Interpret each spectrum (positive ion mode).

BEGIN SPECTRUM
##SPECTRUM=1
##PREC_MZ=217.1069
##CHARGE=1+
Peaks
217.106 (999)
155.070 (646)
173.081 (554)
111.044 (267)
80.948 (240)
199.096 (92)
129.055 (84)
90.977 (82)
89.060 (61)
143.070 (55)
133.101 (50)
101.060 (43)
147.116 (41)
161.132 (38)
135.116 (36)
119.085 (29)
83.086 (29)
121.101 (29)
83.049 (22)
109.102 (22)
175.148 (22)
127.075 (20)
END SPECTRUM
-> The ion is C10H17O5+. (p = 0.95). RT 1433 s. Collision energy 25.
Peak assignments: 217.106: precursor; 199.096: C10H15O4+ (H2O lost); 173.081: C8H13O4+ (C2H4O lost); 155.070: C8H11O3+ (C2H6O2 lost); 143.070: C7H11O3+ (C3H6O2 lost); 129.055: C6H9O3+ (C4H8O2 lost); 121.101: C9H13+ (CH4O5 lost); 119.085: C9H11+ (CH6O5 lost); 111.044: C6H7O2+ (C4H10O3 lost); 101.060: C5H9O2+ (C5H8O3 lost); 89.060: C4H9O2+ (C6H8O3 lost); 83.086: C6H11+ (C4H6O5 lost)

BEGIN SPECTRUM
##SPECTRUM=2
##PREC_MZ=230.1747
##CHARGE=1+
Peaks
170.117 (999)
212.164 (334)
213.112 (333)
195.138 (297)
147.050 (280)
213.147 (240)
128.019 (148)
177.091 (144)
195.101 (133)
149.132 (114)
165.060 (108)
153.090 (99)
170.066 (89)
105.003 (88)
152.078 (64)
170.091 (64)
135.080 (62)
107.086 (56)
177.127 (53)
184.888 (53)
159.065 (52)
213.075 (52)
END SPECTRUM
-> The ion is C12H24NO3+. (p = 0.91). RT 1305 s. Collision energy 25.
Peak assignments: 212.164: C12H22NO2+ (H2O lost); 195.138: C12H19O2+ (H2O + NH3 lost); 177.127: C12H17O+ (2 H2O + NH3 lost); 170.117: C9H16NO2+ (C3H8O lost); 153.090: C9H13O2+ (C3H11NO lost); 149.132: C11H17+ (CH7NO3 lost); 135.080: C9H11O+ (C3H13NO2 lost); 107.086: C8H11+ (C4H13NO3 lost)

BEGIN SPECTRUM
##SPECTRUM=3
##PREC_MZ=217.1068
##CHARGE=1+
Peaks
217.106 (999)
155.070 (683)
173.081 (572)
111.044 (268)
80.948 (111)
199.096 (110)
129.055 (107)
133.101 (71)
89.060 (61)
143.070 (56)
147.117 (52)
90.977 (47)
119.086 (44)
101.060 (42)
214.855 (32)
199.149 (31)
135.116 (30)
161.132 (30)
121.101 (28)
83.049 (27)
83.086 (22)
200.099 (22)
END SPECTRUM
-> The ion is C10H17O5+. (p = 0.95). RT 1376 s. Collision energy 25.
Peak assignments: 217.106: precursor; 199.096: C10H15O4+ (H2O lost); 173.081: C8H13O4+ (C2H4O lost); 155.070: C8H11O3+ (C2H6O2 lost); 143.070: C7H11O3+ (C3H6O2 lost); 129.055: C6H9O3+ (C4H8O2 lost); 121.101: C9H13+ (CH4O5 lost); 119.086: C9H11+ (CH6O5 lost); 111.044: C6H7O2+ (C4H10O3 lost); 101.060: C5H9O2+ (C5H8O3 lost); 89.060: C4H9O2+ (C6H8O3 lost); 83.049: C5H7O+ (C5H10O4 lost)

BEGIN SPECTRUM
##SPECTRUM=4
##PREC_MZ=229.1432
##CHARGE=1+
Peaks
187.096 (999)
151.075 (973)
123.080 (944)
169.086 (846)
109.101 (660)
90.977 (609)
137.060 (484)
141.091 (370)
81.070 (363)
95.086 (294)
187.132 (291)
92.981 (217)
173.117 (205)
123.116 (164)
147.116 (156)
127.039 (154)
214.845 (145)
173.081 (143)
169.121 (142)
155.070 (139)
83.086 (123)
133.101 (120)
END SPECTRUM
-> Ion C12H21O4+, likely [M+H]+ of C12H20O4; structure open. (p = 0.91). RT 1289 s. Collision energy 25.
Peak assignments: 187.132: C10H19O3+ (C2H2O lost); 187.096: C9H15O4+ (C3H6 lost); 173.117: C9H17O3+ (C3H4O lost); 173.081: C8H13O4+ (C4H8 lost); 169.086: C9H13O3+ (C3H8O lost); 155.070: C8H11O3+ (C4H10O lost); 151.075: C9H11O2+ (C3H10O2 lost); 147.116: C11H15+ (CH6O4 lost); 141.091: C8H13O2+ (C4H8O2 lost); 133.101: C10H13+ (C2H8O4 lost); 127.039: C6H7O3+ (C6H14O lost); 123.116: C9H15+ (C3H6O4 lost); 123.080: C8H11O+ (C4H10O3 lost); 109.101: C8H13+ (C4H8O4 lost); 95.086: C7H11+ (C5H10O4 lost); 83.086: C6H11+ (C6H10O4 lost); 81.070: C6H9+ (C6H12O4 lost)

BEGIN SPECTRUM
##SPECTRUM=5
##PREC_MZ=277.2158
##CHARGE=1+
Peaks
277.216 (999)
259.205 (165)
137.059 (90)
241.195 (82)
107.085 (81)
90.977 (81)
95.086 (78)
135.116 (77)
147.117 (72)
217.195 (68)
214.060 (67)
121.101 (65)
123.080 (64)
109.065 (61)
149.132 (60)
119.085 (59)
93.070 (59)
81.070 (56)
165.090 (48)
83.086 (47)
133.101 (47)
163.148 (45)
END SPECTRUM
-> The ion is C18H29O2+. (p = 1.00). RT 1391 s. Collision energy 25.
Peak assignments: 277.216: precursor; 259.205: C18H27O+ (H2O lost); 241.195: C18H25+ (2 H2O lost); 217.195: C16H25+ (C2H4O2 lost); 165.090: C10H13O2+ (C8H16 lost); 163.148: C12H19+ (C6H10O2 lost); 149.132: C11H17+ (C7H12O2 lost); 147.117: C11H15+ (C7H14O2 lost); 137.059: C8H9O2+ (C10H20 lost); 135.116: C10H15+ (C8H14O2 lost); 133.101: C10H13+ (C8H16O2 lost); 123.080: C8H11O+ (C10H18O lost); 121.101: C9H13+ (C9H16O2 lost); 119.085: C9H11+ (C9H18O2 lost); 109.065: C7H9O+ (C11H20O lost); 107.085: C8H11+ (C10H18O2 lost); 95.086: C7H11+ (C11H18O2 lost); 93.070: C7H9+ (C11H20O2 lost); 83.086: C6H11+ (C12H18O2 lost); 81.070: C6H9+ (C12H20O2 lost)

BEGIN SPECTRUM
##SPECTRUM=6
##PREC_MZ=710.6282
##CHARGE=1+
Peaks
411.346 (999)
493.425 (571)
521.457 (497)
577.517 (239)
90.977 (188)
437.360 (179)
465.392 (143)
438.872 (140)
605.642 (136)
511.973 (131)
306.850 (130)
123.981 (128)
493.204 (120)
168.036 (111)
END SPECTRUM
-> Lipid: TG 40:1 (C43H80O6, [M+NH4]+). RT 1294 s. Collision energy 25.
Peak assignments: 521.457: C33H61O4+ (C10H23NO2 lost); 493.425: C31H57O4+; 411.346: C25H47O4+

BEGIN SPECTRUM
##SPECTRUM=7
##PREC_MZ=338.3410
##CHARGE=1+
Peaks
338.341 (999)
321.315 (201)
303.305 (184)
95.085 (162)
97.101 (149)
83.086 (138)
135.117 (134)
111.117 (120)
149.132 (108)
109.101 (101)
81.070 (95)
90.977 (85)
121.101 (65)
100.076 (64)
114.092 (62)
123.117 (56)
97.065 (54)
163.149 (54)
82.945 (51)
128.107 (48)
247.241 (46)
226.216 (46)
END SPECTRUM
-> Lipid FA 22:1 amide (C22H43NO, [M+H]+); chains and positions are not fixed. (p = 0.94). RT 1401 s. Collision energy 25.
Peak assignments: 338.341: precursor; 321.315: C22H41O+ (NH3 lost); 303.305: C22H39+ (H2O + NH3 lost); 163.149: C12H19+ (C10H25NO lost); 149.132: C11H17+ (C11H27NO lost); 135.117: C10H15+; 128.107: C7H14NO+; 123.117: C9H15+; 121.101: C9H13+; 114.092: C6H12NO+; 111.117: C8H15+; 109.101: C8H13+; 100.076: C5H10NO+; 97.101: C7H13+; 97.065: C6H9O+; 95.085: C7H11+; 83.086: C6H11+; 81.070: C6H9+

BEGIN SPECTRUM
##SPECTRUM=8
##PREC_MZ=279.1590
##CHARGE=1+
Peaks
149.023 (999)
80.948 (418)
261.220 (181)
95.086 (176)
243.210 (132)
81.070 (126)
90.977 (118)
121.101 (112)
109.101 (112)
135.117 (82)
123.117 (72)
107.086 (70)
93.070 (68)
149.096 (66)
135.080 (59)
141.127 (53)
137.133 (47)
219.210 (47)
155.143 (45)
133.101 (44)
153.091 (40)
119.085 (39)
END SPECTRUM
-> Ion C16H23O4+, likely [M+H]+ of C16H22O4; structure open. (p = 1.00). RT 1153 s. Collision energy 25.
Peak assignments: 155.143: C10H19O+ (C6H4O3 lost); 153.091: C9H13O2+ (C7H10O2 lost); 149.096: C10H13O+ (C6H10O3 lost); 149.023: C8H5O3+ (C8H18O lost); 141.127: C9H17O+ (C7H6O3 lost); 137.133: C10H17+ (C6H6O4 lost); 135.117: C10H15+ (C6H8O4 lost); 135.080: C9H11O+ (C7H12O3 lost); 133.101: C10H13+ (C6H10O4 lost); 123.117: C9H15+ (C7H8O4 lost); 121.101: C9H13+ (C7H10O4 lost); 109.101: C8H13+ (C8H10O4 lost); 107.086: C8H11+ (C8H12O4 lost); 95.086: C7H11+ (C9H12O4 lost); 93.070: C7H9+ (C9H14O4 lost); 81.070: C6H9+ (C10H14O4 lost)
Ranked candidates for C16H22O4 [M+H]+: Dibutyl phthalate, CCCCOC(=O)c1ccccc1C(=O)OCCCC, p=15%; other, p=85%

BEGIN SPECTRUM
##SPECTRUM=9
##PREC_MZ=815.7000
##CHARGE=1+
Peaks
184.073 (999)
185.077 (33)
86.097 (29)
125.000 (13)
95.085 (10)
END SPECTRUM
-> sphingomyelin; SM 42:1;O2; C47H95N2O6P; [M+H]+. RT 1150 s. Collision energy 25.
Peak assignments: 184.073: C5H15NO4P+

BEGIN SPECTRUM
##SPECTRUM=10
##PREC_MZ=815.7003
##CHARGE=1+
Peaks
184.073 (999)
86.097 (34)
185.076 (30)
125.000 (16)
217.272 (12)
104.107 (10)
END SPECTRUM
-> Level 3: SM 42:1;O2 | C47H95N2O6P | [M+H]+. RT 1170 s. Collision energy 25.
Peak assignments: 184.073: C5H15NO4P+

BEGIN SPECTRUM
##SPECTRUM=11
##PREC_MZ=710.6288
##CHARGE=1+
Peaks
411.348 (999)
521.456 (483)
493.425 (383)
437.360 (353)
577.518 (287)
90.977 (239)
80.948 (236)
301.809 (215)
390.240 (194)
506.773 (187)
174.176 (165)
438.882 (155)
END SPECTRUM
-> Level 3: TG 40:1 | C43H80O6 | [M+NH4]+. RT 1382 s. Collision energy 25.
Peak assignments: 577.518: C37H69O4+ (C6H15NO2 lost); 521.456: C33H61O4+ (C10H23NO2 lost); 493.425: C31H57O4+; 411.348: C25H47O4+

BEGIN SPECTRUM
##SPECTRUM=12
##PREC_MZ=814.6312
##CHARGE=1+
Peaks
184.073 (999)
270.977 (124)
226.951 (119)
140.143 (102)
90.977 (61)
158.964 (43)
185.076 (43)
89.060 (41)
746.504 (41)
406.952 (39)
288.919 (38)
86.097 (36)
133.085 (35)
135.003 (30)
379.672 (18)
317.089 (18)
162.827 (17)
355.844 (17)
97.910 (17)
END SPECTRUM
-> Ion C46H89NO8P+, likely [M+H]+ of C46H88NO8P; structure open. (p = 1.00). RT 1276 s. Collision energy 25.
Peak assignments: 184.073: C5H15NO4P+; 140.143: C9H18N+

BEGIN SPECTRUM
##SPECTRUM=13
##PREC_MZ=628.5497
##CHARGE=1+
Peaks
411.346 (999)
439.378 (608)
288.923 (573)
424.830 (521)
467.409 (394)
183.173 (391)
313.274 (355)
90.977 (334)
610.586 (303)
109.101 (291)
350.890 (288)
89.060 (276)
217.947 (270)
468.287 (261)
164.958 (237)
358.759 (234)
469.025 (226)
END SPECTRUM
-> Lipid: TG 34:0 (C37H70O6, [M+NH4]+). RT 1374 s. Collision energy 25.
Peak assignments: 467.409: C29H55O4+ (C8H19NO2 lost); 439.378: C27H51O4+ (C10H23NO2 lost); 411.346: C25H47O4+; 313.274: C19H37O3+; 109.101: C8H13+

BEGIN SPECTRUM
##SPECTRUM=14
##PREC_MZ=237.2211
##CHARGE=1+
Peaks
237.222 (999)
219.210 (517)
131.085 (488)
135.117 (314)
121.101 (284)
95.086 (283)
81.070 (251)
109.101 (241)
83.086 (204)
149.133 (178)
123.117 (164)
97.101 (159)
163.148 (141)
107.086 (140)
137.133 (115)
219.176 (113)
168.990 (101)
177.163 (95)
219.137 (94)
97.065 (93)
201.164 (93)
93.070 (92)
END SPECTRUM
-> The ion is C16H29O+. (p = 1.00). RT 1220 s. Collision energy 25.
Peak assignments: 237.222: precursor; 219.210: C16H27+ (H2O lost); 177.163: C13H21+ (C3H8O lost); 163.148: C12H19+ (C4H10O lost); 149.133: C11H17+ (C5H12O lost); 137.133: C10H17+ (C6H12O lost); 135.117: C10H15+ (C6H14O lost); 123.117: C9H15+ (C7H14O lost); 121.101: C9H13+ (C7H16O lost); 109.101: C8H13+ (C8H16O lost); 107.086: C8H11+ (C8H18O lost); 97.101: C7H13+ (C9H16O lost); 97.065: C6H9O+ (C10H20 lost); 95.086: C7H11+ (C9H18O lost); 93.070: C7H9+ (C9H20O lost); 83.086: C6H11+ (C10H18O lost); 81.070: C6H9+ (C10H20O lost)

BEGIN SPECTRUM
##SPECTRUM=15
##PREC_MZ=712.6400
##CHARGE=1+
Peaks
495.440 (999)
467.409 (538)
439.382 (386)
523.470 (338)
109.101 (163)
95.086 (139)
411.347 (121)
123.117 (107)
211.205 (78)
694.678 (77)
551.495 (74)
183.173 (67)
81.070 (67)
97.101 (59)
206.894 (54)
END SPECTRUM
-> Ion C43H86NO6+, likely [M+NH4]+ of C43H82O6; structure open. (p = 0.98). RT 1178 s. Collision energy 25.
Peak assignments: 495.440: C31H59O4+; 467.409: C29H55O4+; 411.347: C25H47O4+; 211.205: C14H27O+; 123.117: C9H15+; 109.101: C8H13+; 97.101: C7H13+; 95.086: C7H11+; 81.070: C6H9+

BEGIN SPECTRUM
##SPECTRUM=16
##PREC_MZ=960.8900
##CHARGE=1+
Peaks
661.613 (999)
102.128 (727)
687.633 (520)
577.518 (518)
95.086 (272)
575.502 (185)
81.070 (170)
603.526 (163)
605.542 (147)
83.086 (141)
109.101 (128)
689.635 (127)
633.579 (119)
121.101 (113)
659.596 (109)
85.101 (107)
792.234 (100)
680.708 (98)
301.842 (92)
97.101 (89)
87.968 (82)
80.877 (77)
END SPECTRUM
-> The ion is C61H118NO6+. (p = 1.00). RT 1149 s. Collision energy 25.
Peak assignments: 680.708: C48H90N+; 661.613: C43H81O4+; 659.596: C43H79O4+; 577.518: C37H69O4+; 575.502: C37H67O4+; 121.101: C9H13+; 109.101: C8H13+; 97.101: C7H13+; 95.086: C7H11+; 85.101: C6H13+; 83.086: C6H11+; 81.070: C6H9+

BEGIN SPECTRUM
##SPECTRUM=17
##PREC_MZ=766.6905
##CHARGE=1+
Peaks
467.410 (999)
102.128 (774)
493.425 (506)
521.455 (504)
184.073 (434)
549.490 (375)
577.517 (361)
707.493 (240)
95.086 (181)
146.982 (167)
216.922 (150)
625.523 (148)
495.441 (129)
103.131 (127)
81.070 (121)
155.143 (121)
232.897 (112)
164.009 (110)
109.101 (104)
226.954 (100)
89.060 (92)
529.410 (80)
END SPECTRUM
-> The ion is best explained as C47H92NO6+. RT 1264 s. Collision energy 25.
Peak assignments: 549.490: C35H65O4+; 521.455: C33H61O4+; 495.441: C31H59O4+; 493.425: C31H57O4+; 467.410: C29H55O4+; 184.073: C9H12O4+•; 155.143: C10H19O+; 109.101: C8H13+; 102.128: C6H16N+; 95.086: C7H11+; 81.070: C6H9+

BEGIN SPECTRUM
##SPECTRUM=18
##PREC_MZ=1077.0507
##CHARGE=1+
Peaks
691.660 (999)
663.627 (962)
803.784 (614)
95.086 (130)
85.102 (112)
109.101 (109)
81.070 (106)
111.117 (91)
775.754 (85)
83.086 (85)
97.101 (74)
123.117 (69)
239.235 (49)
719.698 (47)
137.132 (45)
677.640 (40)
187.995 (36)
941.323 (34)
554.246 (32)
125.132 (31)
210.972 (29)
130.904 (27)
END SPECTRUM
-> Ion C69H138NO6+, likely [M+NH4]+ of C69H134O6; structure open. Class: Glycerolipids. (p = 0.92). RT 1159 s. Collision energy 25.
Peak assignments: 803.784: C53H103O4+; 775.754: C51H99O4+; 691.660: C45H87O4+; 137.132: C10H17+; 123.117: C9H15+; 111.117: C8H15+; 109.101: C8H13+; 97.101: C7H13+; 95.086: C7H11+; 85.102: C6H13+; 83.086: C6H11+; 81.070: C6H9+

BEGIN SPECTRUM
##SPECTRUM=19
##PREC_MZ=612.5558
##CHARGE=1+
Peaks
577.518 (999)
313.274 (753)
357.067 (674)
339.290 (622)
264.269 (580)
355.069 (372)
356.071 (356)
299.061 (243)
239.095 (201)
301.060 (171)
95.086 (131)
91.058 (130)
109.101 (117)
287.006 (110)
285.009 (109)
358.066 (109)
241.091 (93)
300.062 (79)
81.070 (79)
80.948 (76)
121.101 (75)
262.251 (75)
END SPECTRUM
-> The ion is C37H74NO5+. (p = 0.97). RT 1170 s. Collision energy 25.
Peak assignments: 577.518: C37H69O4+ (H2O + NH3 lost); 339.290: C21H39O3+; 313.274: C19H37O3+; 264.269: C18H34N+; 121.101: C9H13+; 109.101: C8H13+; 95.086: C7H11+; 81.070: C6H9+

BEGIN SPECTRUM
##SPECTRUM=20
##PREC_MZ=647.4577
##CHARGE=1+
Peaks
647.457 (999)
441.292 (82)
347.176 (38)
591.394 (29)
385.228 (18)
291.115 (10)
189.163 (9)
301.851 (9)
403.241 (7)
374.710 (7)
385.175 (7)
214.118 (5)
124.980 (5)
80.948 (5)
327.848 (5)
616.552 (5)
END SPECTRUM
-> Ion C42H64O3P+, likely [M+H]+ of C42H63O3P; structure open. (p = 0.93). RT 1201 s. Collision energy 25.
Peak assignments: 647.457: precursor; 403.241: C24H36O3P+; 347.176: C20H28O3P+; 291.115: C16H20O3P+; 189.163: C14H21+
Ranked candidates for C42H63O3P [M+H]+: Irgafos 168, CC(C)(C)c1ccc(OP(Oc2ccc(C(C)(C)C)cc2C(C)(C)C)Oc2ccc(C(C)(C)C)cc2C(C)(C)C)c(C(C)(C)C)c1, p=20%; tris(3,5-ditert-butylphenyl) phosphite, CC(C)(C)c1cc(OP(Oc2cc(C(C)(C)C)cc(C(C)(C)C)c2)Oc2cc(C(C)(C)C)cc(C(C)(C)C)c2)cc(C(C)(C)C)c1, p=3%; other, p=77%

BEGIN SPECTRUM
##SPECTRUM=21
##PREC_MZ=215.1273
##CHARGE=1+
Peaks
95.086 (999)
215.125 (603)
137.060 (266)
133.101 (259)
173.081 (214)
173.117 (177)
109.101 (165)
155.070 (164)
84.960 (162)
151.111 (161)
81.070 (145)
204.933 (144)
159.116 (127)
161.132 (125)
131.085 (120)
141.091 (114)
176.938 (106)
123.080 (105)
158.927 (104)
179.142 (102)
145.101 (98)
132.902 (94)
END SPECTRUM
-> Ion C11H19O4+, likely [M+H]+ of C11H18O4; structure open. (p = 0.96). RT 1426 s. Collision energy 25.
Peak assignments: 173.117: C9H17O3+ (C2H2O lost); 173.081: C8H13O4+ (C3H6 lost); 155.070: C8H11O3+ (C3H8O lost); 151.111: C10H15O+ (CH2O2 + H2O lost); 141.091: C8H13O2+ (C3H6O2 lost); 137.060: C8H9O2+ (C3H10O2 lost); 133.101: C10H13+ (CH6O4 lost); 131.085: C10H11+ (CH8O4 lost); 123.080: C8H11O+ (C3H8O3 lost); 109.101: C8H13+ (C3H6O4 lost); 95.086: C7H11+ (C4H8O4 lost); 81.070: C6H9+ (C5H10O4 lost)

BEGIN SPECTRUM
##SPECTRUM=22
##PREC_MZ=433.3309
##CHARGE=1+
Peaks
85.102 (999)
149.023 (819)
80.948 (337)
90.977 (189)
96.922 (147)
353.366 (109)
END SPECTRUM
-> Ion C27H45O4+, likely [M+H]+ of C27H44O4; structure open. (p = 0.95). RT 1165 s. Collision energy 25.
Peak assignments: 149.023: C8H5O3+; 85.102: C6H13+

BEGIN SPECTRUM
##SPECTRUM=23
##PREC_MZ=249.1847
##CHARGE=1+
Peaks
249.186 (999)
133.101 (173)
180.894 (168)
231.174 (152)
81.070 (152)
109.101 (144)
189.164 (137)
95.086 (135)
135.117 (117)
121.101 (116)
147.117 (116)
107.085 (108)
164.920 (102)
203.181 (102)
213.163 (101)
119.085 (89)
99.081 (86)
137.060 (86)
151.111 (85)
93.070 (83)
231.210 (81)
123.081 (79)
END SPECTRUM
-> The ion is C16H25O2+. (p = 1.00). RT 1324 s. Collision energy 25.
Peak assignments: 249.186: precursor; 231.174: C16H23O+ (H2O lost); 213.163: C16H21+ (2 H2O lost); 189.164: C14H21+ (C2H4O2 lost); 151.111: C10H15O+ (C6H10O lost); 147.117: C11H15+ (C5H10O2 lost); 137.060: C8H9O2+ (C8H16 lost); 135.117: C10H15+ (C6H10O2 lost); 133.101: C10H13+ (C6H12O2 lost); 123.081: C8H11O+ (C8H14O lost); 121.101: C9H13+ (C7H12O2 lost); 119.085: C9H11+ (C7H14O2 lost); 109.101: C8H13+ (C8H12O2 lost); 107.085: C8H11+ (C8H14O2 lost); 99.081: C6H11O+ (C10H14O lost); 95.086: C7H11+ (C9H14O2 lost); 93.070: C7H9+ (C9H16O2 lost); 81.070: C6H9+ (C10H16O2 lost)

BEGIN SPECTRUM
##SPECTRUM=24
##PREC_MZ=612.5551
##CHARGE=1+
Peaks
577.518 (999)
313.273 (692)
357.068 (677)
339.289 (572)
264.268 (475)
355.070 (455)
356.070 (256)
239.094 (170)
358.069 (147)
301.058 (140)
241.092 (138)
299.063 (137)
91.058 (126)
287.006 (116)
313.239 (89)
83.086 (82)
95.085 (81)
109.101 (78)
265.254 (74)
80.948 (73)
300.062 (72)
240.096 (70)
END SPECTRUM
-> Lipid: DG 16:0_18:1 (C37H70O5, [M+NH4]+). RT 1203 s. Collision energy 25.
Peak assignments: 577.518: C37H69O4+ (H2O + NH3 lost); 339.289: C21H39O3+; 313.273: C19H37O3+; 265.254: C18H33O+; 109.101: C8H13+; 95.085: C7H11+; 83.086: C6H11+

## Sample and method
Organism or sample type: Homo sapiens
MS platform: ABI Sciex 6600 TripleTOF
Genotype: wild type
Strain: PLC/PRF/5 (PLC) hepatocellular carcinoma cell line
Material: Cultured cells
Sample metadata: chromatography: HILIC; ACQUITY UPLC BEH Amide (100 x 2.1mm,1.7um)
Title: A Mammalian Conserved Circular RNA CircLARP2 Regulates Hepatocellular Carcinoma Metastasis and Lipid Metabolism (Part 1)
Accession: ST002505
